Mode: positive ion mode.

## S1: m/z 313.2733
57.034; 4 C3H5O+
57.071; 12 C4H9+
67.055; 3 C5H7+
69.071; 3 C5H9+
71.086; 14 C5H11+
81.070; 8 C6H9+
83.086; 5 C6H11+
84.933; 1
85.102; 11 C6H13+
95.086; 11 C7H11+
97.102; 3 C7H13+
103.076; 2 C5H11O2+
109.102; 6 C8H13+
123.117; 3 C9H15+ loss of C10H22O3
181.928; 1
239.237; 3 C16H31O+ loss of C3H6O2
257.247; 4
298.275; 2
303.345; 2
313.274; 100 C19H37O3+ precursor
Annotation: Composition C19H37O3+; not identified further. Likely class: Glycerolipids. Estimated probability 1.00. RT 940 s.

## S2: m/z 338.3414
57.071; 10 C4H9+
69.071; 12 C5H9+
71.086; 10 C5H11+
81.071; 11 C6H9+
83.086; 19 C6H11+
85.102; 5 C6H13+
95.086; 11 C7H11+
97.065; 6 C6H9O+
97.102; 19 C7H13+
100.076; 7 C5H10NO+
109.102; 8 C8H13+
111.117; 11 C8H15+
114.092; 7 C6H12NO+
121.101; 6 C9H13+
125.096; 7 C8H13O+
128.107; 7 C7H14NO+
135.117; 10 C10H15+
149.133; 8 C11H17+ loss of C11H27NO
303.305; 19 C22H39+ loss of H2O + NH3
303.338; 18
321.315; 19 C22H41O+ loss of NH3
338.342; 100 C22H44NO+ precursor
Annotation: Ion C22H44NO+, likely [M+H]+ of C22H43NO; structure open. Likely class: Fatty Acyls. Estimated probability 0.96. RT 942 s.

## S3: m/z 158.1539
57.071; 3 C4H9+ loss of C5H11NO
102.092; 19 C5H12NO+ loss of C4H8
134.973; 1
158.154; 100 C9H20NO+ precursor
Annotation: Ion C9H20NO+, likely [M+H]+ of C9H19NO; structure open. Estimated probability 0.98. RT 945 s.

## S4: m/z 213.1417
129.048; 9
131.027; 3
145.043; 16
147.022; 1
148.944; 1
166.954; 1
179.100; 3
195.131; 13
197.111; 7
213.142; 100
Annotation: No annotation. RT 947 s.

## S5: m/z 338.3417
55.055; 4 C4H7+
57.071; 7 C4H9+
69.071; 13 C5H9+
71.086; 7 C5H11+
81.071; 6 C6H9+
83.086; 14 C6H11+
95.086; 9 C7H11+
97.065; 4 C6H9O+
97.102; 16 C7H13+
109.102; 5 C8H13+
111.081; 5 C7H11O+
111.117; 9 C8H15+
114.092; 7 C6H12NO+
123.117; 5 C9H15+
128.107; 4 C7H14NO+
135.117; 8 C10H15+
149.133; 7 C11H17+ loss of C11H27NO
163.148; 5 C12H19+ loss of C10H25NO
296.332; 6 C20H42N+ loss of C2H2O
303.305; 13 C22H39+ loss of H2O + NH3
321.315; 16 C22H41O+ loss of NH3
338.342; 100 C22H44NO+ precursor
Annotation: Ion C22H44NO+, likely [M+H]+ of C22H43NO; structure open. Likely class: Fatty Acyls. Estimated probability 0.95. RT 949 s.

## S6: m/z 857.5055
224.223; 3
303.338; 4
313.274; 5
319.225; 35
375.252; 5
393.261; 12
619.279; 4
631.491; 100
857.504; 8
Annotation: Unassigned. RT 963 s.

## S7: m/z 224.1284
58.066; 4 C3H8N+ loss of C9H10O3
60.082; 2 C3H10N+ loss of C9H8O3
79.055; 3 C6H7+ loss of C6H11NO3
93.070; 10 C7H9+ loss of C5H9NO3
119.050; 1 C8H7O+ loss of C4H11NO2
121.065; 10 C8H9O+ loss of C4H9NO2
165.055; 28 C9H9O3+ loss of C3H9N
210.754; 1
218.891; 1
219.205; 3
219.217; 2
224.128; 100 C12H18NO3+ precursor
Annotation: Composition C12H18NO3+; not identified further. Estimated probability 1.00. RT 964 s.

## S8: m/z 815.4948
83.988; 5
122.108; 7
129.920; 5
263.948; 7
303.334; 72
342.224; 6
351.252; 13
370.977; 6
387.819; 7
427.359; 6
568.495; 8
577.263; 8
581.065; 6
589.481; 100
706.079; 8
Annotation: No annotation. RT 966 s.

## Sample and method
MS platform: Orbitrap QExactive HF
Run type: blank
Dataset: DOM Interlab-LCMS 2021 - lab15
